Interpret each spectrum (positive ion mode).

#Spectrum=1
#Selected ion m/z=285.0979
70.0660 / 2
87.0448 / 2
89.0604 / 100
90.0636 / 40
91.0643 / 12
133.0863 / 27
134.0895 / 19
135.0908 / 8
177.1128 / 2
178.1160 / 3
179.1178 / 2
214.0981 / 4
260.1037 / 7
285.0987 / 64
Unknown. Observed at 9.5 min.

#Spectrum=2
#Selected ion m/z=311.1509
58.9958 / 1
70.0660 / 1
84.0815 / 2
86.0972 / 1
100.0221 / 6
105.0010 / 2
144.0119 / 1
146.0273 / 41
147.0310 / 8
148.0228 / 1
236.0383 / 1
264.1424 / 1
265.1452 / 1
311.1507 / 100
Unassigned. Observed at 9.6 min.

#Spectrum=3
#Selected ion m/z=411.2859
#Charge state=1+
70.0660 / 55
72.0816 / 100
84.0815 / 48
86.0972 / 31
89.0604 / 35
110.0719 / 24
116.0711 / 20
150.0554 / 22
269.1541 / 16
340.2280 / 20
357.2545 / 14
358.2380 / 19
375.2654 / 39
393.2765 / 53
Composition C22H39N2O5+; not identified further. Confidence 0.96. Observed at 9.7 min.
Peak formulas, by exact mass: 393.2765 C22H37N2O4+ | 375.2654 C22H35N2O3+ | 358.2380 C22H32NO3+ | 357.2545 C22H33N2O2+ | 340.2280 C22H30NO2+ | 150.0554 C8H8NO2+ | 116.0711 C5H10NO2+ | 86.0972 C5H12N+ | 84.0815 C5H10N+ | 72.0816 C4H10N+ | 70.0660 C4H8N+

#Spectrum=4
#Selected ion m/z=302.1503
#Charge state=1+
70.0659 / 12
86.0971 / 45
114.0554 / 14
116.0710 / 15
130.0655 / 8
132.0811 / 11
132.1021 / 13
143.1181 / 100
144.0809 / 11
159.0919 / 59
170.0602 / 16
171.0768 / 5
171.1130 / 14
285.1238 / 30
Composition C16H20N3O3+; not identified further. Confidence 1.00. Observed at 9.7 min.
Peak formulas, by exact mass: 285.1238 C16H17N2O3+ | 171.1130 C8H15N2O2+ | 171.0768 C7H11N2O3+ | 170.0602 C11H8NO+ | 159.0919 C10H11N2+ | 144.0809 C10H10N+ | 143.1181 C7H15N2O+ | 132.1021 C6H14NO2+ | 132.0811 C9H10N+ | 130.0655 C9H8N+ | 116.0710 C5H10NO2+ | 114.0554 C5H8NO2+ | 86.0971 C5H12N+ | 70.0659 C4H8N+

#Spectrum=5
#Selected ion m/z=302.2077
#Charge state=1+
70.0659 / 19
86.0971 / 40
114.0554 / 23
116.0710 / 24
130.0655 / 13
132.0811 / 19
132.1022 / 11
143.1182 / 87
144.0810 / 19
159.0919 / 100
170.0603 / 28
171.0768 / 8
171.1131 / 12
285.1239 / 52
Ion C14H28N3O4+, likely [M+H]+ of C14H27N3O4; structure open. Confidence 0.91. Observed at 9.7 min.
Peak formulas, by exact mass: 171.1131 C8H15N2O2+ | 171.0768 C7H11N2O3+ | 159.0919 C10H11N2+ | 144.0810 C10H10N+ | 143.1182 C7H15N2O+ | 132.1022 C6H14NO2+ | 132.0811 C9H10N+ | 130.0655 C9H8N+ | 116.0710 C5H10NO2+ | 114.0554 C5H8NO2+ | 86.0971 C5H12N+ | 70.0659 C4H8N+

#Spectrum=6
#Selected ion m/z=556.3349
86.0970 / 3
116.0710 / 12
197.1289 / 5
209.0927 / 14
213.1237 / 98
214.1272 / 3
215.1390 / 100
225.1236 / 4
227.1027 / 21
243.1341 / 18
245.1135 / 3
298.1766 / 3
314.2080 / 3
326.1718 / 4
Not annotated. Observed at 9.7 min.

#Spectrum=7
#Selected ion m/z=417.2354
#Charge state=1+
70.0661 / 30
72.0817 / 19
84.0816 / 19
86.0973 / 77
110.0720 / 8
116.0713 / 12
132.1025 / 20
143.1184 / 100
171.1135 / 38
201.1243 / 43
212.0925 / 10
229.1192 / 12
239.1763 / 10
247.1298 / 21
Ion C18H33N4O7+, likely [M+H]+ of C18H32N4O7; structure open. Likely class: Polypeptides. Confidence 0.96. Observed at 9.7 min.
Peak formulas, by exact mass: 247.1298 C10H19N2O5+ | 239.1763 C13H23N2O2+ | 229.1192 C10H17N2O4+ | 212.0925 C10H14NO4+ | 201.1243 C9H17N2O3+ | 171.1135 C8H15N2O2+ | 143.1184 C7H15N2O+ | 132.1025 C6H14NO2+ | 116.0713 C5H10NO2+ | 110.0720 C5H8N3+ | 86.0973 C5H12N+ | 84.0816 C5H10N+ | 72.0817 C4H10N+ | 70.0661 C4H8N+

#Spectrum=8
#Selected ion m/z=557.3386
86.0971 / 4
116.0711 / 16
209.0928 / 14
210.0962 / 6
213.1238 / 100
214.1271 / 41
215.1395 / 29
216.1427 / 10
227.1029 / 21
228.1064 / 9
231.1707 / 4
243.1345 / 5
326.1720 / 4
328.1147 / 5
Not annotated. Observed at 9.8 min.

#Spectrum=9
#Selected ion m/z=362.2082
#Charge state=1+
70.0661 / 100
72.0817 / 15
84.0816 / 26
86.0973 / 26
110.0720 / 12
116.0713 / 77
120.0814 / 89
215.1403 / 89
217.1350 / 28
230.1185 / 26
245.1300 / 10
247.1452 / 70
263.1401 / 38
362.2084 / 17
Best ion formula, uncertain: C19H28N3O4+. Confidence 0.52. Observed at 9.8 min.
Peak formulas, by exact mass: 362.2084 C19H28N3O4+ (precursor) | 263.1401 C14H19N2O3+ | 247.1452 C14H19N2O2+ | 245.1300 C14H17N2O2+ | 230.1185 C14H16NO2+ | 217.1350 C13H17N2O+ | 215.1403 C10H19N2O3+ | 120.0814 C8H10N+ | 116.0713 C5H10NO2+ | 110.0720 C5H8N3+ | 86.0973 C5H12N+ | 84.0816 C5H10N+ | 72.0817 C4H10N+ | 70.0661 C4H8N+

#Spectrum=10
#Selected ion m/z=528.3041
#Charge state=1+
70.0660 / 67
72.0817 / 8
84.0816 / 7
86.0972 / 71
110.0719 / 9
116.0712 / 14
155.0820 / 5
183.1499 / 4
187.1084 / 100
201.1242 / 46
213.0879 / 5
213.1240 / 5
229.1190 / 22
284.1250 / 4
Composition C24H42N5O8+; not identified further. Confidence 0.94. Observed at 9.8 min.
Peak formulas, by exact mass: 284.1250 C12H18N3O5+ | 229.1190 C10H17N2O4+ | 213.1240 C10H17N2O3+ | 213.0879 C9H13N2O4+ | 201.1242 C9H17N2O3+ | 187.1084 C8H15N2O3+ | 183.1499 C10H19N2O+ | 155.0820 C7H11N2O2+ | 116.0712 C5H10NO2+ | 110.0719 C5H8N3+ | 86.0972 C5H12N+ | 84.0816 C5H10N+ | 72.0817 C4H10N+ | 70.0660 C4H8N+

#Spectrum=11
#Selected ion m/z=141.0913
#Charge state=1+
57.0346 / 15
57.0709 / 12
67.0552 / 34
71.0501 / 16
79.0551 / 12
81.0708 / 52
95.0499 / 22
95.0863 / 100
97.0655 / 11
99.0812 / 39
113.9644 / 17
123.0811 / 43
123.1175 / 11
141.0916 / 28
Composition C8H13O2+; not identified further. Confidence 1.00. Observed at 9.8 min.
Peak formulas, by exact mass: 141.0916 C8H13O2+ (precursor) | 123.0811 C8H11O+ | 99.0812 C6H11O+ | 97.0655 C6H9O+ | 95.0863 C7H11+ | 95.0499 C6H7O+ | 81.0708 C6H9+ | 79.0551 C6H7+ | 71.0501 C4H7O+ | 67.0552 C5H7+ | 57.0709 C4H9+ | 57.0346 C3H5O+

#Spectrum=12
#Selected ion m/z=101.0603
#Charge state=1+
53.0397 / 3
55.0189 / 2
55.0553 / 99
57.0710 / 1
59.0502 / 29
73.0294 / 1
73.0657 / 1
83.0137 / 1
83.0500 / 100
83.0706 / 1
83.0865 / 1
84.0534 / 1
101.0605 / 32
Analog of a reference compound (Cc1cc(O)c(C)o1); mass difference -12.0000, -C. So [M+H]+ of C5H8O2. Treat the relationship as a lead only. Observed at 9.9 min.
Peak formulas, by exact mass: 101.0605 C5H9O2+ (precursor) | 83.0500 C5H7O+ | 73.0657 C4H9O+ | 73.0294 C3H5O2+ | 59.0502 C3H7O+ | 57.0710 C4H9+ | 55.0553 C4H7+ | 55.0189 C3H3O+ | 53.0397 C4H5+

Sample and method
Species: Mus musculus
Instrument: Q-Exactive
Study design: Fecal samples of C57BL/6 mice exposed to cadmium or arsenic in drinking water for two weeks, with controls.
Method: nanoLC Q-Exactive positive DDA
Medium: drinking water
Strain: C57BL/6
Time: 2 weeks exposure
Material: feces
Study: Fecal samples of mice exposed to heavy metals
